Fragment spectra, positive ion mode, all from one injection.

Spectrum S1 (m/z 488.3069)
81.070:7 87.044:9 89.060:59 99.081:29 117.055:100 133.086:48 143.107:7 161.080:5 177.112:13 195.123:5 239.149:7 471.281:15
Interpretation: Fragment formulas: 133.086 C6H13O3+, 117.055 C5H9O3+, 99.081 C6H11O+, 89.060 C4H9O2+. C21H46NO11+; most likely C21H42O11 as [M+NH4]+. No structure assigned. tR 5.7 min.

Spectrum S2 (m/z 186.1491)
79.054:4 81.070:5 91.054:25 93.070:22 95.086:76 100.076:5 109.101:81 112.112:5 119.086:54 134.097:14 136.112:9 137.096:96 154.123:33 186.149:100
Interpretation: Main product ions: 154.123 C9H16NO+, 137.096 C9H13O+, 119.086 C9H11+, 109.101 C8H13+, 95.086 C7H11+, 91.054 C7H7+. The ion is C10H20NO2+. tR 5.8 min.

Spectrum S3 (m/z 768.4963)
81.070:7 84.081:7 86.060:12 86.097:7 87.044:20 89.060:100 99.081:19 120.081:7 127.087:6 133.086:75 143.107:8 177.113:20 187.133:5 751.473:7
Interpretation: Assigned ions: 177.113 C8H17O4+, 133.086 C6H13O3+, 89.060 C4H9O2+, 87.044 C4H7O2+. C34H74NO17+; most likely C34H70O17 as [M+NH4]+. No structure assigned. Class: Organooxygen compounds. tR 5.8 min.
Candidates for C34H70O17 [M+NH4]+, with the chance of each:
- CCC(CO)(COCCOCCOCCOCCOCCOCCOCCO)COCCOCCOCCOCCOCCOCCOCCO (in silico), p=0.07
- CCC(COCCOCCOCCOCCO)(COCCOCCOCCOCCOCCO)COCCOCCOCCOCCOCCO (in silico), p=0.04
- something else, p=0.89

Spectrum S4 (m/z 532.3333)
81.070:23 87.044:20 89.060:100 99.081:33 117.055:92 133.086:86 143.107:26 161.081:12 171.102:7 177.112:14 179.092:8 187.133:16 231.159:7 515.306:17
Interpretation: C23H50NO12+; most likely C23H46O12 as [M+NH4]+. No structure assigned. tR 5.9 min.

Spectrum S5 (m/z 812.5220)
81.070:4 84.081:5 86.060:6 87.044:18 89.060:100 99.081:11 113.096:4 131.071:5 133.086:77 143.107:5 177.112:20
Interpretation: C36H78NO18+; most likely C36H74O18 as [M+NH4]+. No structure assigned. Class: Organooxygen compounds. tR 6.0 min.
Candidates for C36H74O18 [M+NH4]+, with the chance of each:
- CCC(COCCOCCOCCOCCOCCO)(COCCOCCOCCOCCOCCO)COCCOCCOCCOCCOCCO, p=0.30
- CCC(COCCOCCOCCOCCO)(COCCOCCOCCOCCO)COCCOCCOCCOCCOCCOCCOCCO (in silico), p=0.05
- CCC(CO)(COCCOCCOCCOCCOCCOCCOCCO)COCCOCCOCCOCCOCCOCCOCCOCCO (in silico), p=0.04
- something else, p=0.61

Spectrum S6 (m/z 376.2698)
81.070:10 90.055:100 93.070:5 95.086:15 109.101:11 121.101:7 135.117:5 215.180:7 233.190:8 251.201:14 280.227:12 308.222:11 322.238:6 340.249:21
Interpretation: C19H38NO6+; most likely C19H37NO6 as [M+H]+. No structure assigned. Class: Carboxylic acids and derivatives. tR 6.0 min.

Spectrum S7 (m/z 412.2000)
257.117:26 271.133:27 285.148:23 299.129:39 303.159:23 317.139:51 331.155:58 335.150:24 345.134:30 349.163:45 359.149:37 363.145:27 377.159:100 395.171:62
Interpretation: C20H30NO8+; most likely C20H26O8 as [M+NH4]+. No structure assigned. tR 6.0 min.

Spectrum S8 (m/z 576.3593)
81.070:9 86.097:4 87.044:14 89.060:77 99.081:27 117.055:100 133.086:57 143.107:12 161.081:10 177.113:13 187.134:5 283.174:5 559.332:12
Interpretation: C25H54NO13+; most likely C25H50O13 as [M+NH4]+. No structure assigned. tR 6.0 min.

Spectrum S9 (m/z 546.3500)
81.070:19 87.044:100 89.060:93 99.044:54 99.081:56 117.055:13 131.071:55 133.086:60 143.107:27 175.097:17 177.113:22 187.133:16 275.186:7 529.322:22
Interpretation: Peaks explained: 133.086 C6H13O3+, 99.081 C6H11O+, 89.060 C4H9O2+, 87.044 C4H7O2+. C24H52NO12+; most likely C24H48O12 as [M+NH4]+. No structure assigned. tR 6.2 min.

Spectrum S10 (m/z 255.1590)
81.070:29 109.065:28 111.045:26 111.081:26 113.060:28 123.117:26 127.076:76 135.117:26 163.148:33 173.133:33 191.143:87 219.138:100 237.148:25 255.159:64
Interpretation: C14H23O4+; most likely C14H22O4 as [M+H]+. No structure assigned. tR 6.2 min.

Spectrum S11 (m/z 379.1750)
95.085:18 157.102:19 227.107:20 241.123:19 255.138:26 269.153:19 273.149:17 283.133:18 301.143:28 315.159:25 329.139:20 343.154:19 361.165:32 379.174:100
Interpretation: Main product ions: 361.165 C20H25O6+, 301.143 C18H21O4+, 255.138 C17H19O2+. C20H27O7+; most likely C20H26O7 as [M+H]+. No structure assigned. tR 6.2 min.

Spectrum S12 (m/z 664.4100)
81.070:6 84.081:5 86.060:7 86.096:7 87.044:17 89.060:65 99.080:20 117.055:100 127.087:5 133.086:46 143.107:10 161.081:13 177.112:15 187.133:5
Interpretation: C29H62NO15+; most likely C29H58O15 as [M+NH4]+. No structure assigned. tR 6.2 min.

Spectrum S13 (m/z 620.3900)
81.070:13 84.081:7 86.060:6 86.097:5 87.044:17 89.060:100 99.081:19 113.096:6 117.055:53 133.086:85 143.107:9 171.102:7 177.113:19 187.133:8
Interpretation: Assigned ions: 177.113 C8H17O4+, 133.086 C6H13O3+, 117.055 C5H9O3+, 99.081 C6H11O+, 89.060 C4H9O2+, 87.044 C4H7O2+. C27H58NO14+; most likely C27H54O14 as [M+NH4]+. No structure assigned. tR 6.2 min.

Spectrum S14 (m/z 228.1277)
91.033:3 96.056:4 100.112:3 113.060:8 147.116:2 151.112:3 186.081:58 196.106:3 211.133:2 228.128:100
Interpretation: Fragments: 186.081 C6H12N5S+, 96.056 C4H6N3+, 91.033 C2H7N2S+. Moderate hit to Ametryn, CSc1nc(NCC)nc(NC(C)C)n1; C9H17N5S as [M+H]+. The formula is firmer than the structure. tR 6.3 min.

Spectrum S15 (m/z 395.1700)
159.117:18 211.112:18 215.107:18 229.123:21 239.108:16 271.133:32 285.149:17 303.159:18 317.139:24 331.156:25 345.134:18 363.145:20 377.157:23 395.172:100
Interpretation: Fragments: 331.156 C19H23O5+, 271.133 C17H19O3+. C20H27O8+; most likely C20H26O8 as [M+H]+. No structure assigned. tR 6.4 min.

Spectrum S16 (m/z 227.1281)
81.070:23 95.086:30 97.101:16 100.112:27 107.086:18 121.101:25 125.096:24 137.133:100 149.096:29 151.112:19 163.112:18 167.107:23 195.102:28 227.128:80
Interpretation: Peaks explained: 137.133 C10H17+, 95.086 C7H11+. The ion is C12H19O4+. tR 6.4 min.

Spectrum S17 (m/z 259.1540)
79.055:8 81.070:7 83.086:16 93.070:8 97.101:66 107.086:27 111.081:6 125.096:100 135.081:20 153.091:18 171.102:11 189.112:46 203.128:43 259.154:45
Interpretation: Main product ions: 189.112 C9H17O4+, 125.096 C8H13O+, 97.101 C7H13+. The ion is C13H23O5+. Possibly formed in the source. tR 6.4 min.

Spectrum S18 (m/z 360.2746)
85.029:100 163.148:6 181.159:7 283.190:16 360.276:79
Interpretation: acylcarnitine; CAR 12:0;O; C19H37NO5; [M+H]+. The places of the oxygens and of any double bond are not determined. tR 6.4 min.

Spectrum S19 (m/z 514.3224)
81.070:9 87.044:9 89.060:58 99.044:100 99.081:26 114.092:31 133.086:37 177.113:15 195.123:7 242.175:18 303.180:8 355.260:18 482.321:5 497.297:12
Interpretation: The ion is C23H48NO11+. tR 6.5 min.

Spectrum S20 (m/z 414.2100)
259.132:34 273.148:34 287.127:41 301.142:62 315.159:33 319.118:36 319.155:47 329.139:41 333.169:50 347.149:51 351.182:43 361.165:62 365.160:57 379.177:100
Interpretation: The ion is C20H32NO8+. tR 6.5 min.

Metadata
Source given for the study: environmental samples
MS platform: Q Exactive
Preparation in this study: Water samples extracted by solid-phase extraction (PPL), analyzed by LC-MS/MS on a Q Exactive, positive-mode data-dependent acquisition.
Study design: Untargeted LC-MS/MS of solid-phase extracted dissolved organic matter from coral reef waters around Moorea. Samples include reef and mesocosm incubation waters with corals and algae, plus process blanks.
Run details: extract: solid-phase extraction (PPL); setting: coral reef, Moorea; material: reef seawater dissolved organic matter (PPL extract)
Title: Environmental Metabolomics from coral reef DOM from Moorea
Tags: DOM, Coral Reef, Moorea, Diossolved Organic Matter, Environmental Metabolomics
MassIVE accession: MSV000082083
